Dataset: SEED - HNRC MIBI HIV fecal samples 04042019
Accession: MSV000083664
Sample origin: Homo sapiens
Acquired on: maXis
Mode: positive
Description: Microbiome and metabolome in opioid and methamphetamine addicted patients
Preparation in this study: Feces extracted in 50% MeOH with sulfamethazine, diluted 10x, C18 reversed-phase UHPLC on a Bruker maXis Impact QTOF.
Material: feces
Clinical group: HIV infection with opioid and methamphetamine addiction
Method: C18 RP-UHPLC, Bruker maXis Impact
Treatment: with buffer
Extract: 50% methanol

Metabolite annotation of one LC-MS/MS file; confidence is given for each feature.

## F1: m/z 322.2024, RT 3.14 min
over 50%: 164.072 [C9H10NO2+]. 15 to 50%: 136.077 [C8H10NO+],204.139 [C13H18NO+],322.200 [precursor]. up to 15%: 86.097 [C5H12N+],124.079,129.103,165.073,176.145 [C12H18N+],182.085,187.069,222.148,223.144.
ID: Composition C18H28NO4+; not identified further.

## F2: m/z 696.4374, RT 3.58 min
over 50%: 89.061 [C4H9O2+],133.088 [C6H13O3+],177.113 [C8H17O4+]. 15 to 50%: 679.414 [C30H63O16+]. up to 15%: 86.095,87.041,120.083,131.074,134.091,136.077,142.086,171.109,175.096,178.118,179.121,199.074,201.124,221.138,229.118,298.171,309.188 [C21H25O2+],353.219 [C16H33O8+],354.219,415.258 [C18H39O10+],680.413 [C29H62NO16+],696.437 [precursor].
ID: Composition C30H66NO16+; not identified further.

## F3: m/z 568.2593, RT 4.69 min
over 50%: 250.160,426.186. 15 to 50%: 98.007 [C4H4NS+],169.081 [C8H13N2S+],251.165,268.171,311.176,347.158,365.171 [C22H25N2OS+],427.189. up to 15%: 91.055 [C7H7+],115.090,120.081 [C8H10N+],170.081,183.153,212.091,217.079,267.160,269.173,285.196,286.201 [C15H28NO4+],312.178,348.161,366.165,382.199 [C22H28N3OS+],410.236,481.259 [C28H37N2O3S+],525.252 [C28H37N4O4S+].
ID: C29H38N5O5S+; most likely C29H37N5O5S as [M+H]+. No structure assigned. Likely class: Carboxylic acids and derivatives.
Possible structures for C29H37N5O5S [M+H]+ (probability): 0.23 CC(C)C(NC(N)=O)C(=O)NC(Cc1ccccc1)CC(O)C(Cc1ccccc1)NC(=O)OCc1cncs1 (in silico); 0.77 none of these

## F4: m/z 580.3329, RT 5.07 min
over 50%: 171.096 [C8H15N2S+],197.075 [C9H13N2OS+],268.149 [C13H22N3OS+]. 15 to 50%: 140.054 [C7H10NS+],250.159,269.151,285.197,296.144,410.244. up to 15%: 141.056,172.100,195.059,198.081,251.162,286.201,297.145 [C18H21N2S+],375.207 [C24H27N2O2+],392.237,411.246,580.333 [precursor].
ID: C32H46N5O3S+; most likely C32H45N5O3S as [M+H]+. No structure assigned.
Possible structures for C32H45N5O3S [M+H]+ (probability): 0.60 CC(C)c1nc(CN(C)C(=O)NC(C(=O)NC(Cc2ccccc2)CC(O)C(N)Cc2ccccc2)C(C)C)cs1; 0.40 none of these

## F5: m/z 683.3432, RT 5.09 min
over 50%: 683.341 [precursor]. up to 15%: 129.106,193.094 [C5H13N4O4+],225.115,226.124,326.150,354.174,373.161,384.194,455.228,529.281,603.331,665.331 [C37H44F3N4O4+].
ID: Formula only (level 4): C37H45F3N4O5, [M+H]+.

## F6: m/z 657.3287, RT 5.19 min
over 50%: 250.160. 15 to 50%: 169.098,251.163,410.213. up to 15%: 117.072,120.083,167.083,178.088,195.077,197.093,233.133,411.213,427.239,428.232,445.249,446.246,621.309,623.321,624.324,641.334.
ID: No annotation.

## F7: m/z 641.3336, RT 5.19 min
over 50%: 179.083 [C9H11N2O2+]. 15 to 50%: 151.088 [C8H11N2O+],250.161 [C18H20N+],605.312 [C37H41N4O4+]. up to 15%: 180.086,233.134 [C18H17+],410.213,606.314,623.322 [C37H43N4O5+].
ID: C37H45N4O6+; most likely C37H44N4O6 as [M+H]+. No structure assigned.

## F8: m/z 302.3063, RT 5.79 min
over 50%: 302.307 [precursor]. up to 15%: 102.091,106.087,284.298 [C18H38NO+].
ID: Composition C18H40NO2+; not identified further.

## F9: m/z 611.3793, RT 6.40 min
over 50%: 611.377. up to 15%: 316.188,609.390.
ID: C31H56NaO10+; most likely C31H56O10 as [M+Na]+. No structure assigned. This ion alone may not settle the call.
